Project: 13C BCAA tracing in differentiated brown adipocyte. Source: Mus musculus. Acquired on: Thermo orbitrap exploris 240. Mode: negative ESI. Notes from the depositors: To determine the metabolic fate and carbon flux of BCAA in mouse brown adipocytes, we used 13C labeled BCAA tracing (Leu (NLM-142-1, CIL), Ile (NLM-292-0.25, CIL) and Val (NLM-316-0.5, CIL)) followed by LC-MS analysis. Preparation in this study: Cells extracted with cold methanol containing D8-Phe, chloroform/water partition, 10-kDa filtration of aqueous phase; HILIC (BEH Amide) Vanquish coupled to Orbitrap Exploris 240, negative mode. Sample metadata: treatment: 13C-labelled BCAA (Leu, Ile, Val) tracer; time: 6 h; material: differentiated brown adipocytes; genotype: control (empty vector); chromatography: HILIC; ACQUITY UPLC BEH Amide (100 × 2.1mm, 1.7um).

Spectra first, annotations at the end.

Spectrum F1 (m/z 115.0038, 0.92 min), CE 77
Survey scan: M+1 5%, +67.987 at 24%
MZ:42.0067 y:6.2
MZ:43.0100 y:7.5
MZ:71.0139 y:100.0 assignment:C3H3O2- (loss of CO2)
MZ:86.9999 y:2.1
MZ:97.9313 y:2.7
MZ:97.9480 y:2.6
MZ:115.0038 y:20.0 assignment:C4H3O4- precursor
Spectrum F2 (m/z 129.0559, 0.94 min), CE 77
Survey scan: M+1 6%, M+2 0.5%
MZ:68.0809 y:0.6
MZ:84.9432 y:0.8
MZ:85.0295 y:2.2 assignment:C4H5O2- (loss of C2H4O)
MZ:87.9568 y:0.7
MZ:101.0609 y:3.7 assignment:C5H9O2- (loss of CO)
MZ:117.1411 y:0.7
MZ:129.0559 y:100.0 assignment:C6H9O3- precursor
Spectrum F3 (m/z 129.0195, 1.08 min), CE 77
MZ:43.9773 y:3.7
MZ:45.9935 y:7.6
MZ:69.8780 y:3.5
MZ:84.9431 y:12.5
MZ:85.0296 y:100.0 assignment:C4H5O2- (loss of CO2)
MZ:85.0657 y:3.6
MZ:101.0607 y:19.1
MZ:124.0607 y:3.6
MZ:129.0196 y:22.6 assignment:C5H5O4- precursor
Spectrum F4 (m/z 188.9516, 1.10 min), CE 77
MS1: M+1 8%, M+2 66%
MZ:144.9619 y:100.0 assignment:C6H3Cl2- (loss of CO2)
MZ:188.9522 y:2.3 assignment:C7H3Cl2O2- precursor
Spectrum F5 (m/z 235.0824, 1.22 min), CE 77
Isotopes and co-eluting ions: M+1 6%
MZ:59.0139 y:100.0 assignment:C2H3O2-
MZ:61.9884 y:4.5
MZ:101.0246 y:2.6
MZ:135.0762 y:2.1
MZ:188.8160 y:3.4
Spectrum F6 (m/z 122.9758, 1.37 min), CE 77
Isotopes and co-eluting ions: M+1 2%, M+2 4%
MZ:64.9703 y:2.6
MZ:79.9574 y:94.1
MZ:94.9809 y:44.5 assignment:CH3O3S- (loss of CO)
MZ:122.9759 y:100.0 assignment:C2H3O4S- precursor
Spectrum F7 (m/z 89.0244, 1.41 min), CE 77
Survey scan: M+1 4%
MZ:41.0033 y:2.9 assignment:C2HO- (loss of CH4O2)
MZ:43.0189 y:13.9 assignment:C2H3O- (loss of CH2O2)
MZ:52.9913 y:0.6
MZ:59.0139 y:24.2 assignment:C2H3O2- (loss of CH2O)
MZ:60.0052 y:0.6
MZ:71.0139 y:2.5 assignment:C3H3O2- (loss of H2O)
MZ:89.0244 y:100.0 assignment:C3H5O3- precursor
Spectrum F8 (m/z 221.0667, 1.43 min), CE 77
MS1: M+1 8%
MZ:55.0190 y:26.8 assignment:C3H3O-
MZ:59.0139 y:96.6 assignment:C2H3O2-
MZ:61.9884 y:64.9
MZ:72.9933 y:9.2 assignment:C2HO3-
MZ:79.9574 y:6.0
MZ:80.9652 y:5.3
MZ:85.0295 y:38.9 assignment:C4H5O2-
MZ:103.0403 y:11.0 assignment:C4H7O3-
MZ:120.0571 y:10.4
MZ:131.0349 y:5.1 assignment:C5H7O4- (loss of C3H6O3)
MZ:159.8865 y:5.8
MZ:161.0456 y:100.0 assignment:C6H9O5- (loss of C2H4O2)
MZ:177.1290 y:2.9
MZ:178.9843 y:2.9

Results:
F1 (115.0038): The ion is C4H3O4-.
F2 (129.0559): C6H9O3-; most likely C6H10O3 as [M-H]-. No structure assigned. Confidence 0.96.
Possible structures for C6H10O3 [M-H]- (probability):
  2-Oxohexanoic acid, CCCCC(=O)C(=O)O 0.38
  4-methyl-2-oxopentanoic acid, CC(C)CC(=O)C(=O)O 0.10
  3,3-dimethyl-2-oxobutanoic acid, CC(C)(C)C(=O)C(=O)O 0.07
  something else 0.45
F3 (129.0195): C5H5O4-; most likely C5H6O4 as [M-H]-. No structure assigned. Confidence 0.99.
Possible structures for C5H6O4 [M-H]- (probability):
  Itaconic acid, C=C(CC(=O)O)C(=O)O 0.34
  something else 0.66
F4 (188.9516): C7H3Cl2O2-; most likely C7H4Cl2O2 as [M-H]-. No structure assigned. Confidence 0.99.
Possible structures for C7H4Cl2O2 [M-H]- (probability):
  2,4-Dichlorobenzoic acid, O=C(O)c1ccc(Cl)cc1Cl 0.41
  3,4-dichlorobenzoic acid, O=C(O)c1ccc(Cl)c(Cl)c1 0.14
  2,5-dichlorobenzoic acid, O=C(O)c1cc(Cl)ccc1Cl 0.13
  something else 0.32
F5 (235.0824): The ion is C9H15O7-. Confidence 0.98.
F6 (122.9758): C2H3O4S-; most likely C2H4O4S as [M-H]-. No structure assigned. Class: Organic sulfonic acids and derivatives.
Possible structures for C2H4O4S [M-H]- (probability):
  Sulfoacetaldehyde, O=CCS(=O)(=O)O 0.48
  oxirane-2-sulfonic acid, O=S(=O)(O)C1CO1 0.04
  something else 0.48
F7 (89.0244): The ion is C3H5O3-.
F8 (221.0667): The ion is C8H13O7-.
